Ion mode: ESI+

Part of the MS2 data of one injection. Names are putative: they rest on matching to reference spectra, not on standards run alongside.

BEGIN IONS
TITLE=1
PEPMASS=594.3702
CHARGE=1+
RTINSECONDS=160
70.0654 7
86.0966 9
87.0442 12 C4H7O2+
89.0598 100 C4H9O2+
90.0631 6
101.0598 12 C5H9O2+
133.0862 83 C6H13O3+
134.0895 5
145.0861 8 C7H13O3+
177.1124 15 C8H17O4+
END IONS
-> Ion C25H56NO14+, likely [M+NH4]+ of C25H52O14; structure open. Class: Glycerolipids. Estimated probability 0.95.
Chance of each structure for C25H52O14 [M+NH4]+: 0.07 OCCOCCOCCOCCOCCOCCOCC(O)COCCOCCOCCOCCOCCO (in silico) | 0.05 OCCOCCOCCOCCOCCOCCOCCOCCOCCOCCOCCOCC(O)CO (in silico) | 0.04 COC(O)COCCOCCOCCOCCOCCOCCOCCOCCOCCOCCOCCO | 0.03 OCCOCCOCCOCCOCCOCCOCCOCC(O)COCCOCCOCCOCCO (in silico) | 0.81 other

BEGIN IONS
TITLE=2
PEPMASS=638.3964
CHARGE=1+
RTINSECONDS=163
87.0441 11 C4H7O2+
89.0597 100 C4H9O2+
90.0630 4
101.0598 12 C5H9O2+
133.0862 76 C6H13O3+
145.0862 7 C7H13O3+
177.1123 13 C8H17O4+
END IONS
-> Ion C27H60NO15+, likely [M+NH4]+ of C27H56O15; structure open. Class: Glycerolipids. Estimated probability 0.96.
Chance of each structure for C27H56O15 [M+NH4]+: 0.11 OCCOCCOCCOCCOCCOCCOCCOCCOCCOCCOCCOCOCCOCCO | 0.10 OCCOCCOCCOCCOCCOCCOCC(O)COCCOCCOCCOCCOCCOCCO (in silico) | 0.79 other

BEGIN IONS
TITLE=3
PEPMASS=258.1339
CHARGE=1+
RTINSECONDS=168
72.0811 20 C4H10N+
86.0965 100 C5H12N+
138.0917 57 C8H12NO+
146.1179 44 C7H16NO2+
166.0864 69 C9H12NO2+
167.0901 8
212.1284 67 C11H18NO3+
213.1318 9
240.1227 20 C12H18NO4+
258.1342 9 precursor
END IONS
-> Ion C12H20NO5+, likely [M+H]+ of C12H19NO5; structure open. Class: Carboxylic acids and derivatives. Estimated probability 0.97.
Chance of each structure for C12H19NO5 [M+H]+: 0.19 CCC(C)C(NC(=O)CC=CCC(=O)O)C(=O)O (in silico) | 0.81 other

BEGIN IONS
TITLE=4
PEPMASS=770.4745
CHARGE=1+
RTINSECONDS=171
87.0442 16 C4H7O2+
89.0598 100 C4H9O2+
90.0631 5
101.0598 9 C5H9O2+
131.0706 4 C6H11O3+
133.0862 67 C6H13O3+
177.1124 11 C8H17O4+
END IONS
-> Ion C33H72NO18+, likely [M+NH4]+ of C33H68O18; structure open. Estimated probability 0.90.
Chance of each structure for C33H68O18 [M+NH4]+: 0.13 OCCOCCOCCOCCOCCOCC(COCCOCCOCCOCCOCCO)OCCOCCOCCOCCOCCO | 0.87 other

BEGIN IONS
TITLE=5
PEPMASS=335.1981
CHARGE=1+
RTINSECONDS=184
101.1074 9 C5H13N2+
207.0920 100 C14H11N2+
208.0954 17
335.1979 12 precursor
END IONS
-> Ion C19H23N6+, likely [M+H]+ of C19H22N6; structure open. Class: Benzene and substituted derivatives. Estimated probability 0.98.
Chance of each structure for C19H22N6 [M+H]+: 0.29 CCCCC(N)=NCc1ccc(-c2ccccc2-c2nn[nH]n2)cc1 | 0.17 CN1CCN(Cc2ccc(-c3ccccc3-c3nn[nH]n3)cc2)CC1 | 0.54 other

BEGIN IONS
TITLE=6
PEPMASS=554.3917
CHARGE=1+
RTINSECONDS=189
70.0654 81 C4H8N+
72.0810 8 C4H10N+
86.0965 47 C5H12N+
89.0597 7
199.1809 36 C11H23N2O+
215.1388 8 C10H19N2O3+
227.1753 30 C12H23N2O2+
229.1546 100 C11H21N2O3+
230.1580 15
328.2230 7 C16H30N3O4+
END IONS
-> Ion C28H52N5O6+, likely [M+H]+ of C28H51N5O6; structure open. Estimated probability 0.95.

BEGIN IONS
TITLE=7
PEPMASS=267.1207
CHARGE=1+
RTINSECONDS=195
101.0234 19 C4H5O3+
149.0963 44 C10H13O+
165.0547 30 C9H9O3+
189.0914 18 C12H13O2+
203.1071 41
207.1018 46 C12H15O3+
221.1171 26
231.1015 23
249.1122 16
267.1212 100 precursor
END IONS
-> Ion C12H20NaO5+, likely [M+Na]+ of C12H20O5; structure open. This ion alone may not settle the call. Estimated probability 0.91.

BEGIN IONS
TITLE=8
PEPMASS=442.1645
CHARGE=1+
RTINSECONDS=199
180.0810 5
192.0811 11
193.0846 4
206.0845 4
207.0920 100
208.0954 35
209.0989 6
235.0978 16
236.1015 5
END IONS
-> Not annotated.

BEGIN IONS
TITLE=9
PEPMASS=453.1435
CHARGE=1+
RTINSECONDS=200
180.0811 7 C13H10N+
183.0324 6 C8H8ClN2O+
192.0810 13 C14H10N+
206.0840 7
207.0920 100 C14H11N2+
208.0954 14
223.0867 17 C14H11N2O+
225.1025 6 C14H13N2O+
235.0981 22 C14H11N4+
389.1161 7
END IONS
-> Ion C22H22ClN6O3+, likely [M+H]+ of C22H21ClN6O3; structure open. Estimated probability 0.94.

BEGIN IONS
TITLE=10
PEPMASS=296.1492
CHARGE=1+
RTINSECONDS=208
105.0702 8 C8H9+
113.0599 18 C6H9O2+
131.0495 12 C9H7O+
149.0599 100 C9H9O2+
150.0632 11
254.1730 5
261.1122 33 C15H17O4+
262.1162 6
279.1227 73 C15H19O5+
280.1265 15
END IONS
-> Ion C15H22NO5+, likely [M+NH4]+ of C15H18O5; structure open. Estimated probability 0.98.
Chance of each structure for C15H18O5 [M+NH4]+: 0.12 CC(CC(=O)CC(C)c1ccc(C(=O)O)cc1)C(=O)O (in silico) | 0.88 other

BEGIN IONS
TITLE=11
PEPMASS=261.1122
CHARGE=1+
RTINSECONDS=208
90.9767 19
105.0700 35 C8H9+
113.0598 11 C6H9O2+
115.0393 9 C5H7O3+
131.0495 17 C9H7O+
149.0600 100 C9H9O2+
150.0631 13
195.0397 24
239.0490 9
261.1121 16 precursor
END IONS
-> Composition C15H17O4+; not identified further. Estimated probability 1.00.

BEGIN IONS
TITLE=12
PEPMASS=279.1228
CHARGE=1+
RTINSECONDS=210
105.0701 13 C8H9+
113.0599 10 C6H9O2+
131.0496 15 C9H7O+
149.0235 7 C8H5O3+
149.0600 100 C9H9O2+
150.0634 10
180.1023 13
261.1122 31 C15H17O4+
262.1160 5
279.1228 60 precursor
END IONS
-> Composition C15H19O5+; not identified further. Estimated probability 1.00.

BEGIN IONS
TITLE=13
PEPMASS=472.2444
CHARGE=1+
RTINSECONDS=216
83.0857 18 C6H11+
126.0915 26 C7H12NO+
180.1021 35 C10H14NO2+
269.1285 26 C16H17N2O2+
287.1388 84 C16H19N2O3+
329.1498 39 C18H21N2O4+
330.1339 18 C18H20NO5+
347.1603 100 C18H23N2O5+
412.2236 26 C23H30N3O4+
472.2437 77 precursor
END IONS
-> Ion C25H34N3O6+, likely [M+H]+ of C25H33N3O6; structure open. Class: Tetrapyrroles and derivatives. Estimated probability 0.92.

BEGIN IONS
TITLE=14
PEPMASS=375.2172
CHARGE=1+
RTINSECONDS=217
81.0702 13 C6H9+
97.0650 11 C6H9O+
131.0861 18 C10H11+
161.0964 17 C11H13O+
173.0968 14 C12H13O+
203.1073 13 C13H15O2+
267.1745 11 C19H23O+
357.2063 30 C22H29O4+
358.2098 14
375.2164 100 precursor
END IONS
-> Composition C22H31O5+; not identified further. Estimated probability 0.99.

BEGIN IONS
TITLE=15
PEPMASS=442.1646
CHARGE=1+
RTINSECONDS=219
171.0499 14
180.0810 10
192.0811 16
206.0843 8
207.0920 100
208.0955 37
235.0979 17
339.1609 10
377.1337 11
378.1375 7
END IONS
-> No confident match or formula.

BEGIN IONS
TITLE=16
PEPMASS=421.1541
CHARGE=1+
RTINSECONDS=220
169.0527 15 C8H10ClN2+
180.0810 14 C13H10N+
192.0812 17 C14H10N+
206.0843 8
207.0920 100 C14H11N2+
208.0957 10
235.0975 12 C14H11N4+
258.1024 8 C17H12N3+
339.1608 11 C22H19N4+
375.1385 7
END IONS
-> Tentative: Losartan Carboxaldehyde (C22H21ClN6O, [M+H]+), CCCCc1nc(Cl)c(C=O)n1Cc1ccc(-c2ccccc2-c2nn[nH]n2)cc1, or a close isomer.

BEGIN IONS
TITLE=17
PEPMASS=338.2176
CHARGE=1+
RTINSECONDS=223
55.0548 18 C4H7+
57.0704 11 C4H9+
89.0598 24 C4H9O2+
99.0443 17 C5H7O2+
101.0962 31 C6H13O+
137.0600 15 C8H9O2+
151.0968 10 C6H15O4+
159.0652 100 C7H11O4+
189.1489 39 C10H21O3+
207.1595 15 C10H23O4+
END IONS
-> Ion C15H32NO7+, likely [M+NH4]+ of C15H28O7; structure open. Estimated probability 0.95.
Chance of each structure for C15H28O7 [M+NH4]+: 0.07 CCCCOCCOCCOCCOC(=O)CCCC(=O)O (in silico) | 0.04 CCCCOCCOCCOCCOC(=O)C(C)OC(C)=O (in silico) | 0.89 other

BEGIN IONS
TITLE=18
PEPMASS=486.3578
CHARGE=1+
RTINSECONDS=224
95.0856 4 C7H11+
100.0757 12 C5H10NO+
107.0858 5 C8H11+
119.0857 7 C9H11+
121.1015 5 C9H13+
133.1015 4 C10H13+
173.1327 4 C13H17+
180.1022 6 C10H14NO2+
201.1642 4 C15H21+
486.3576 100 precursor
END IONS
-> Best ion formula, uncertain: C30H48NO4+. Estimated probability 0.80.

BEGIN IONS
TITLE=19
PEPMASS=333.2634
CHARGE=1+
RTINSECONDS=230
67.0546 55 C5H7+
69.0702 25 C5H9+
81.0700 86 C6H9+
91.0541 27 C7H7+
95.0855 100 C7H11+
109.1013 57 C8H13+
121.1014 31 C9H13+
123.1171 29 C9H15+
261.2213 35 C18H29O+
279.2320 90 C18H31O2+
END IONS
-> Level 3: related to the [M+H]+ ion of 13,14-dihydro Prostaglandin F1-alpha, CCCCCC(O)CCC1C(O)CC(O)C1CCCCCCC(=O)O, with -C2H2 (-26.0157 Da). (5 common, 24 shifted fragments) That gives C18H36O5 ([M+H]+). Most simply C2H2 fewer, position undetermined. The scaffold is a hypothesis.

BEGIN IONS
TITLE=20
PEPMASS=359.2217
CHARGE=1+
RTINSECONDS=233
107.0856 10 C8H11+
145.1014 13 C11H13+
161.0961 11 C11H13O+
173.0963 13 C12H13O+
187.1121 11 C13H15O+
205.1226 21 C13H17O2+
305.1902 9 C22H25O+
323.2004 13 C22H27O2+
341.2110 31 C22H29O3+
359.2216 100 precursor
END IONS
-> Ion C22H31O4+, likely [M+H]+ of C22H30O4; structure open. Class: Steroids and steroid derivatives. Estimated probability 0.98.
Chance of each structure for C22H30O4 [M+H]+: 0.12 Canrenoic acid, CC12CCC(=O)C=C1C=CC1C2CCC2(C)C1CCC2(O)CCC(=O)O | 0.07 CC12CCC(=O)CC1=CCC1C2C(O)CC2(C)C1CCC21CCC(=O)O1 | 0.05 CC1C2CCC3=CC(=O)CCC3(C)C23OC3CC1(C)C1(C)CCC(=O)O1 | 0.76 other

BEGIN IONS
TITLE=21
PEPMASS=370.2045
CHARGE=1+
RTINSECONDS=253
81.0700 25 C6H9+
95.0856 22 C7H11+
116.0708 27 C5H10NO2+
132.0116 77 C4H6NO2S+
149.0235 23 C8H5O3+
310.1837 100 C17H28NO2S+
311.1866 30
324.1989 62 C18H30NO2S+
325.2025 25
370.2049 95 precursor
END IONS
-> Ion C19H32NO4S+, likely [M+H]+ of C19H31NO4S; structure open. Class: Carboxylic acids and derivatives. Estimated probability 0.86.

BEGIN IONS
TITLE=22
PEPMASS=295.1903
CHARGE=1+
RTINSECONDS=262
81.0700 8 C6H9+
90.9766 15
111.0442 14 C6H7O2+
137.0600 100 C8H9O2+
138.0633 9
203.1798 7 C15H23+
231.1745 8 C16H23O+
249.1849 7 C16H25O2+
277.1798 23 C17H25O3+
295.1902 8 precursor
END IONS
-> Ion C17H27O4+, likely [M+H]+ of C17H26O4; structure open. Estimated probability 0.83.

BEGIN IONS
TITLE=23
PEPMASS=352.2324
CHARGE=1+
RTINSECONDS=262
57.0704 12 C4H9+
80.9479 13
89.0598 12 C4H9O2+
90.9765 12
99.0441 25 C5H7O2+
101.0598 45 C5H9O2+
129.0548 59 C6H9O3+
173.0811 100 C8H13O4+
174.0846 20
189.1487 11 C10H21O3+
END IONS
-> Ion C16H34NO7+, likely [M+NH4]+ of C16H30O7; structure open. Estimated probability 0.93.
Chance of each structure for C16H30O7 [M+NH4]+: 0.18 CCCCOCCOCCOCCOC(=O)CCCC(=O)OC (in silico) | 0.82 other

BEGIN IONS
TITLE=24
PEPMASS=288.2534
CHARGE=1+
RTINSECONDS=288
70.0654 8 C4H8N+
88.0758 54 C4H10NO+
90.9767 6
106.0864 100 C4H12NO2+
107.0897 4
227.2006 19 C14H27O2+
288.2533 11 precursor
END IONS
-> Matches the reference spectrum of Lauryl diethanolamide. Formula C16H33NO3, ion [M+H]+, structure CCCCCCCCCCCC(=O)N(CCO)CCO. The spectrum does not place double bonds or branches.

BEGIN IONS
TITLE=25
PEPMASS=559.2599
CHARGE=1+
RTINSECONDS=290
250.1027 84 C17H13FN+
251.1062 13
276.1184 25 C19H15FN+
292.1496 42 C20H19FN+
293.1531 10
362.1555 10
380.1654 18
422.2126 16
440.2233 100
441.2267 32
END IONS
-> Ion C33H36FN2O5+, likely [M+H]+ of C33H35FN2O5; structure open. Estimated probability 1.00.

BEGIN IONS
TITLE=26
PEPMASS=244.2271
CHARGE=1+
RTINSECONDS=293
62.0604 73 C2H8NO+
83.0856 24 C6H11+
95.0856 36 C7H11+
109.1014 23 C8H13+
121.1014 27 C9H13+
151.1484 27 C11H19+
180.1751 35 C12H22N+
191.1797 43 C14H23+
226.1802 100
227.2005 40 C14H27O2+
END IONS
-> NAE 12:0, C14H29NO2, [M+H]+; N-acylethanolamine by its class-specific fragments.

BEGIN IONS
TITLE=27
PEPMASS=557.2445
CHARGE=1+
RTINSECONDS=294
250.1026 100 C17H13FN+
251.1062 16
290.1340 45 C20H17FN+
292.1495 89 C20H19FN+
293.1532 14
438.2077 49
439.2108 16
440.2231 37
464.1870 12
557.2435 30 precursor
END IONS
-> Ion C33H34FN2O5+, likely [M+H]+ of C33H33FN2O5; structure open. Estimated probability 0.90.
Chance of each structure for C33H33FN2O5 [M+H]+: 0.17 CC(C)c1c(OC(=O)Nc2ccccc2)c(-c2ccccc2)c(-c2ccc(F)cc2)n1CCC1CC(O)CC(=O)O1 | 0.07 CC(C)c1c(C(=O)Nc2ccccc2)c(-c2ccccc2)c(-c2ccc(F)cc2)n1CCC(O)CC(=O)CC(=O)O | 0.76 other

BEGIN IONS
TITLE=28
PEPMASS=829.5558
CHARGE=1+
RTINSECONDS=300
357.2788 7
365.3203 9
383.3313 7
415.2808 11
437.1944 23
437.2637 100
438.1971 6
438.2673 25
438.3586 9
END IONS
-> Unassigned.

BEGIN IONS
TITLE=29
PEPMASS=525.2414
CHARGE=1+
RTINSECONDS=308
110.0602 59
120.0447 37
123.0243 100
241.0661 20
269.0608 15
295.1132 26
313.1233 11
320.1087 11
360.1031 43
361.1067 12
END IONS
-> Unassigned.

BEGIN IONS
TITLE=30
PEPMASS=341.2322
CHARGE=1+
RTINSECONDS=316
81.0700 10 C6H9+
90.9767 15
111.0442 16 C6H7O2+
137.0601 100 C8H9O2+
203.1797 9 C15H23+
231.1744 11 C16H23O+
249.1844 12 C16H25O2+
277.1799 89 C17H25O3+
278.1830 19
295.1902 24 C17H27O4+
END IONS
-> Ion C19H33O5+, likely [M+H]+ of C19H32O5; structure open. Estimated probability 0.95.
Chance of each structure for C19H32O5 [M+H]+: 0.26 COC(=O)CCCCCCCCCCC1(OC)OC(=O)C(C)=C1C | 0.03 CCOC(=O)CCCCCCCCCCC1(O)OC(=O)C(C)=C1C (in silico) | 0.71 other

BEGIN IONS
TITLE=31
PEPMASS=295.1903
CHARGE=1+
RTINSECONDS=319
81.0700 11 C6H9+
90.9767 26
95.0856 9 C7H11+
111.0442 14 C6H7O2+
137.0600 100 C8H9O2+
158.9641 10
231.1743 11 C16H23O+
249.1849 9 C16H25O2+
277.1798 40 C17H25O3+
295.1904 12 precursor
END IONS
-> Composition C17H27O4+; not identified further. Estimated probability 0.99. Co-elutes with 30, which gives this ion as a fragment: possibly formed in the source.

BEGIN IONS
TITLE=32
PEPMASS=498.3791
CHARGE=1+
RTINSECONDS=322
236.1493 96 C10H22NO5+
238.1028 14
320.1446 22
338.1552 45
379.1900 14
380.2022 100
381.2057 21
406.1817 20
480.3683 16 C28H50NO5+
498.3792 30 precursor
END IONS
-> Level 3: LDGTS 18:2 | C28H51NO6 | [M+H]+.

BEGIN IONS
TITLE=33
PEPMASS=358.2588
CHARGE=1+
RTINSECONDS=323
111.0442 12 C6H7O2+
120.0447 11
137.0601 70 C8H9O2+
203.1799 8
231.1744 13 C16H23O+
249.1850 10 C16H25O2+
277.1798 100 C17H25O3+
278.1831 24
295.1904 29 C17H27O4+
323.2214 7 C19H31O4+
END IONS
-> Ion C19H36NO5+, likely [M+NH4]+ of C19H32O5; structure open. Estimated probability 0.98.
Chance of each structure for C19H32O5 [M+NH4]+: 0.38 COC(=O)CCCCCCCCCCC1(OC)OC(=O)C(C)=C1C | 0.62 other

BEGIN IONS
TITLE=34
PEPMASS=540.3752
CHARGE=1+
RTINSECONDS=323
55.0547 15 C4H7+
89.0597 35 C4H9O2+
101.0962 17 C6H13O+
155.0704 100 C8H11O3+
157.0862 19 C8H13O3+
173.0813 28 C8H13O4+
189.1491 15 C10H21O3+
207.1593 58 C10H23O4+
261.1332 52 C12H21O6+
361.2227 33
END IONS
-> Ion C26H54NO10+, likely [M+NH4]+ of C26H50O10; structure open. Estimated probability 0.97.
Chance of each structure for C26H50O10 [M+NH4]+: 0.47 bis[2-[2-(2-butoxyethoxy)ethoxy]ethyl] hexanedioate, CCCCOCCOCCOCCOC(=O)CCCCC(=O)OCCOCCOCCOCCCC | 0.53 other

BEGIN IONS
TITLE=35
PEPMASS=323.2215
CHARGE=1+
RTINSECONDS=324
69.0702 17 C5H9+
81.0700 29 C6H9+
95.0855 14 C7H11+
111.0441 16 C6H7O2+
121.1014 15 C9H13+
135.1171 17 C10H15+
137.0601 100 C8H9O2+
249.1853 13 C16H25O2+
277.1799 68 C17H25O3+
295.1904 22 C17H27O4+
END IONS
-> Composition C19H31O4+; not identified further. Estimated probability 0.99.

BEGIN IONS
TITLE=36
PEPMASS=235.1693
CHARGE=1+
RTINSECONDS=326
57.0704 19 C4H9+
69.0702 4 C5H9+
107.0855 3 C8H11+
112.0758 2
151.1118 3 C10H15O+
152.9472 3
172.9776 4
179.1069 22 C11H15O2+
213.9229 3
235.1693 100 precursor
END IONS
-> Ion C15H23O2+, likely [M+H]+ of C15H22O2; structure open. Estimated probability 0.93.
Chance of each structure for C15H22O2 [M+H]+: 0.36 3,5-Ditert-butyl-4-hydroxybenzaldehyde, CC(C)(C)c1cc(C=O)cc(C(C)(C)C)c1O | 0.22 3,5-Di-tert-butylsalicylaldehyde, CC(C)(C)c1cc(C=O)c(O)c(C(C)(C)C)c1 | 0.10 Petasol, C=C(C)C1CC2(C)C(=CC1=O)CCC(O)C2C | 0.32 other

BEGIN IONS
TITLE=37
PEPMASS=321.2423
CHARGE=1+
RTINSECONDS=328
81.0701 15 C6H9+
93.0700 14 C7H9+
95.0856 14 C7H11+
121.1014 14 C9H13+
135.1171 23 C10H15+
137.0601 30 C8H9O2+
151.1119 82 C10H15O+
179.1434 17 C12H19O+
277.1798 22 C17H25O3+
321.2423 100 precursor
END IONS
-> Ion C20H33O3+, likely [M+H]+ of C20H32O3; structure open. Estimated probability 0.79.

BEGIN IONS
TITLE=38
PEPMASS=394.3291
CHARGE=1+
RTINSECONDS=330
71.0859 3 C5H11+
83.0856 5 C6H11+
89.0598 9
95.0856 5 C7H11+
111.0807 3 C7H11O+
133.0612 4
220.1558 3
225.8994 4
327.1828 4
394.3289 100 precursor
END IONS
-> Composition C22H45NNaO3+; not identified further. This ion alone may not settle the call. Estimated probability 0.95.
